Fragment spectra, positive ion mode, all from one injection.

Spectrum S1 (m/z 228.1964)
strong (>30%): 95.086 [C7H11+] 175.148 [C13H19+ (2 H2O + NH3 lost)] 109.101 [C8H13+] 83.086 [C6H11+] 81.070 [C6H9+] 193.159 [C13H21O+ (H2O + NH3 lost)] 97.101 [C7H13+]
medium (5-30%): 67.055 [C5H7+] 163.965 133.101 [C10H13+ (C3H13NO2 lost)] 69.070 [C5H9+] 119.086 [C9H11+] 119.975 228.196 [precursor] 55.055 [C4H7+] 93.070 [C7H9+] 176.152 147.117 [C11H15+ (C2H11NO2 lost)] 107.086 [C8H11+] 96.089 111.080 [C7H11O+] 97.065 [C6H9O+] 151.148 [C11H19+ (C2H7NO2 lost)] 137.096 211.170 [C13H23O2+ (NH3 lost)] 116.952 149.133 [C11H17+ (C2H9NO2 lost)] 121.101 [C9H13+]
ID: Ion formula C13H26NO2+; adduct and structure open. Likely class: Fatty Acyls. Elutes at 5.7 min.

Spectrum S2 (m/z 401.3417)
strong (>30%): 401.343 [precursor] 95.086 [C7H11+] 121.065 [C8H9O+] 71.061 109.101 [C8H13+] 121.101 [C9H13+] 81.070 [C6H9+] 109.065 [C7H9O+] 149.132 [C11H17+] 135.117 [C10H15+] 123.117 [C9H15+] 97.065 [C6H9O+]
medium (5-30%): 383.329 [C27H43O+ (H2O lost)] 83.086 [C6H11+] 163.148 [C12H19+] 57.070 [C4H9+] 69.070 [C5H9+] 382.319 89.071 177.091 [C11H13O2+] 107.086 [C8H11+] 135.081 [C9H11O+] 72.045 104.993 138.091 97.101 [C7H13+] 133.102 [C10H13+] 355.332
ID: Ion formula C27H45O2+; adduct and structure open. Elutes at 5.7 min.
Candidates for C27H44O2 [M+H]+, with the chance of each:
- 0.04 Calcidiol, C=C1CCC(O)CC1=CC=C1CCCC2(C)C1CCC2C(C)CCCC(C)(C)O
- 0.03 Gefarnate, CC(C)=CCCC(C)=CCCC(C)=CCCC(=O)OCC=C(C)CCC=C(C)C
- 0.03 CC(CCCC(C=O)=CO)C1CCC2C3CCC4CCCCC4(C)C3CCC12C
- 0.90 something else

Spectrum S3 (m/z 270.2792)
strong (>30%): 270.279 [precursor]
medium (5-30%): 228.232 [C14H30NO+ (C3H6 lost)] 158.154 [C9H20NO+] 57.070 [C4H9+] 71.086 [C5H11+] 229.236
weak (<5%): 102.091 [C5H12NO+] 69.070 [C5H9+] 81.070 [C6H9+] 84.081 [C5H10N+] 83.086 [C6H11+] 175.148 123.117 [C9H15+] 116.107 [C6H14NO+] 55.055 [C4H7+] 95.086 [C7H11+] 109.101 [C8H13+] 88.076 97.101 130.122 58.029 70.066 173.132 85.101 187.148 67.055 135.117
ID: Ion C17H36NO+, likely [M+H]+ of C17H35NO; structure open. Elutes at 5.7 min.

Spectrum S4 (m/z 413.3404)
strong (>30%): 413.341 [precursor]
medium (5-30%): 247.169 [C16H23O2+] 259.169 [C17H23O2+] 229.159 [C16H21O+] 215.143 [C15H19O+] 121.065 [C8H9O+] 301.216 [C20H29O2+] 175.112 [C12H15O+] 159.081 [C11H11O+] 135.080 [C9H11O+] 241.159 [C17H21O+] 233.154 [C15H21O2+] 395.333 [C28H43O+ (H2O lost)] 95.086 [C7H11+] 69.070 [C5H9+]
weak (<5%): 83.086 [C6H11+] 109.101 [C8H13+] 107.086 [C8H11+] 149.096 [C10H13O+] 287.237 [C20H31O+] 81.070 [C6H9+] 97.101 [C7H13+] 189.127 [C13H17O+] 161.096 [C11H13O+] 147.081 [C10H11O+] 105.070 [C8H9+] 133.065 [C9H9O+] 173.096 [C12H13O+]
ID: Ion formula C28H45O2+; adduct and structure open. Elutes at 5.7 min.

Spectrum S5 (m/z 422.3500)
strong (>30%): 89.060 73.029 [C3H5O2+] 195.123 [C8H19O5+] 133.086 57.070 [C4H9+] 71.086 [C5H11+]
medium (5-30%): 85.101 [C6H13+] 377.326 [C21H45O5+ (CH3NO lost)] 109.101 [C8H13+] 81.070 [C6H9+] 95.086 [C7H11+] 121.101 [C9H13+] 107.070 [C4H11O3+] 223.118 [C9H19O6+] 107.086 [C8H11+] 177.112 135.117 [C10H15+] 69.070 [C5H9+] 123.117 [C9H15+] 378.329 196.126 156.139 [C9H18NO+] 151.097 [C6H15O4+] 147.117 [C11H15+] 159.117 [C12H15+] 149.133 [C11H17+] 83.086 [C6H11+] 173.133 [C13H17+]
ID: Ion C22H48NO6+, likely [M+NH4]+ of C22H44O6; structure open. Likely class: Carboxylic acids and derivatives. Elutes at 5.7 min.
Candidates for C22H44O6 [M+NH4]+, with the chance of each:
- 0.20 CCCCCCCCCCCCCOCCOCCOCCOCCOC=O (in silico)
- 0.80 something else

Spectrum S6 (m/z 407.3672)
strong (>30%): 81.070 [C6H9+] 407.367 [precursor] 95.086 [C7H11+] 109.101 [C8H13+] 69.070 [C5H9+] 121.101 [C9H13+] 123.117 [C9H15+] 107.086 [C8H11+] 135.117 [C10H15+] 149.133 [C11H17+] 147.117 [C11H15+] 119.086 [C9H11+]
medium (5-30%): 161.133 [C12H17+] 159.117 [C12H15+] 93.070 [C7H9+] 173.133 [C13H17+] 137.133 [C10H17+] 133.101 [C10H13+] 83.086 [C6H11+] 229.195 [C17H25+] 187.148 [C14H19+] 175.148 [C13H19+] 189.164 [C14H21+] 177.164 [C13H21+] 163.148 [C12H19+] 105.070 [C8H9+] 145.101 [C11H13+] 201.164 [C15H21+]
ID: Ion formula C30H47+; adduct and structure open. Elutes at 5.8 min.

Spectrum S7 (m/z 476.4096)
strong (>30%): 95.086 [C7H11+] 81.070 [C6H9+] 109.101 [C8H13+] 123.117 [C9H15+] 69.070 [C5H9+] 121.101 [C9H13+] 165.091 [C10H13O2+] 135.117 [C10H15+] 107.086 [C8H11+] 149.133 [C11H17+] 93.070 [C7H9+]
medium (5-30%): 83.086 [C6H11+] 97.101 [C7H13+] 147.117 [C11H15+] 161.132 [C12H17+] 133.101 [C10H13+] 163.148 [C12H19+] 119.086 [C9H11+] 105.070 [C8H9+] 57.071 [C4H9+] 137.133 [C10H17+] 89.060 55.055 [C4H7+] 67.055 [C5H7+] 71.086 [C5H11+] 175.148 [C13H19+] 159.117 [C12H15+] 447.345
ID: Ion C30H54NO3+, likely [M+NH4]+ of C30H50O3; structure open. Likely class: Prenol lipids. Elutes at 5.8 min.

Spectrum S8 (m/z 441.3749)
strong (>30%): 95.086 [C7H11+] 81.070 [C6H9+] 109.101 [C8H13+] 165.091 [C10H13O2+] 121.101 [C9H13+] 123.117 [C9H15+] 107.086 [C8H11+] 135.117 [C10H15+] 69.070 [C5H9+] 149.133 [C11H17+] 441.381 147.117 [C11H15+] 175.148 [C13H19+] 137.133 [C10H17+] 161.133 [C12H17+]
medium (5-30%): 93.070 [C7H9+] 83.086 [C6H11+] 97.101 [C7H13+] 163.148 [C12H19+] 133.101 [C10H13+] 189.163 [C14H21+] 119.086 [C9H11+] 173.132 [C13H17+] 177.164 [C13H21+] 159.117 [C12H15+] 203.180 [C15H23+] 187.148 [C14H19+] 67.055 [C5H7+]
ID: Ion C30H49O2+, likely [M+H]+ of C30H48O2; structure open. Likely class: Prenol lipids. Elutes at 5.8 min.
Candidates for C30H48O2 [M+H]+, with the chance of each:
- 0.08 allobetulone, CC1(C)CCC23CCC4(C)C(CCC5C6(C)CCC(=O)C(C)(C)C6CCC54C)C2C1OC3
- 0.06 Canophyllal, CC1C(=O)CCC2C1(C)CCC1C2(C)CCC2(C)C3CC(C)(C)CCC3(C=O)CCC12C
- 0.86 something else

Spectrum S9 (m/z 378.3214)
strong (>30%): 73.029 [C3H5O2+] 57.070 [C4H9+] 89.060 151.097 [C6H15O4+]
medium (5-30%): 71.086 [C5H11+] 156.138 [C9H18NO+] 179.092 [C7H15O5+] 85.101 [C6H13+] 133.086
weak (<5%): 333.299 [C19H41O4+ (CH3NO lost)] 161.081 [C7H13O4+] 109.101 100.075 81.070 58.074 157.143 95.085 107.070 74.032 123.117 69.070 180.097 67.054 83.086
ID: Ion C20H44NO5+, likely [M+NH4]+ of C20H40O5; structure open. Elutes at 5.7 min.
Candidates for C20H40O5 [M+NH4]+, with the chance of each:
- 0.17 CCCCCCCCCCCCCOCCOCCOCCOC=O (in silico)
- 0.83 something else

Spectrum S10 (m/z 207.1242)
strong (>30%): 165.114 [C8H13N4+ (C2H2O lost)]
medium (5-30%): 207.125 [precursor] 166.098 [C8H12N3O+ (C2H3N lost)] 124.087 [C6H10N3+ (C4H5NO lost)] 148.087 [C8H10N3+ (C2H5NO lost)] 149.071 [C8H9N2O+ (C2H6N2 lost)] 83.061 [C4H7N2+] 73.065 [C4H9O+] 166.117
weak (<5%): 190.097 84.045 165.077 125.071 59.049 167.081 167.101 150.066
ID: Ion C10H15N4O+, likely [M+H]+ of C10H14N4O; structure open. Elutes at 5.8 min.

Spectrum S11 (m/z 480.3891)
strong (>30%): 89.060 73.029 [C3H5O2+] 133.086 239.149 [C10H23O6+]
medium (5-30%): 71.086 [C5H11+] 57.070 [C4H9+] 435.367 [C24H51O6+ (CH3NO lost)] 85.101 [C6H13+] 177.112 165.091 [C10H13O2+]
weak (<5%): 463.355 69.070 [C5H9+] 83.086 151.097 81.070 97.101 285.277 436.372 95.085 240.152 73.065 447.349 239.173 149.023 299.058 455.146 134.089 111.117
ID: Ion C25H54NO7+, likely [M+NH4]+ of C25H50O7; structure open. Likely class: Carboxylic acids and derivatives. Elutes at 5.8 min.
Candidates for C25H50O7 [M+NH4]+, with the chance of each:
- 0.11 CCCCCCCCCCCCCCOCCOCCOCCOCCOCCOC=O (in silico)
- 0.05 CCCCCCCCCCCCCOCCOCCOCCOCCOCCOC(C)=O
- 0.84 something else

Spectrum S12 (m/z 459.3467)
strong (>30%): 165.091 [C10H13O2+]
medium (5-30%): 205.122 [C13H17O2+] 149.096 [C10H13O+] 81.070 [C6H9+] 441.336 [C29H45O3+ (H2O lost)] 162.022 166.095 177.091 [C11H13O2+] 69.070 [C5H9+] 95.086 [C7H11+] 191.107 [C12H15O2+] 109.101 [C8H13+] 163.112 [C11H15O+] 83.086 [C6H11+] 199.112 [C14H15O+] 203.107 [C13H15O2+] 97.101 [C7H13+]
weak (<5%): 123.117 [C9H15+] 175.112 [C12H15O+] 107.086 135.117 459.348 [precursor] 413.345 149.133 55.055 442.339 121.101 57.070
ID: Ion formula C29H47O4+; adduct and structure open. Likely class: Prenol lipids. Elutes at 5.6 min.

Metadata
Organism: Rattus norvegicus
MS platform: Q Exactive
Material: feces
Data set: ONR RatStudy
Keywords: Sleep Deprivation
Repository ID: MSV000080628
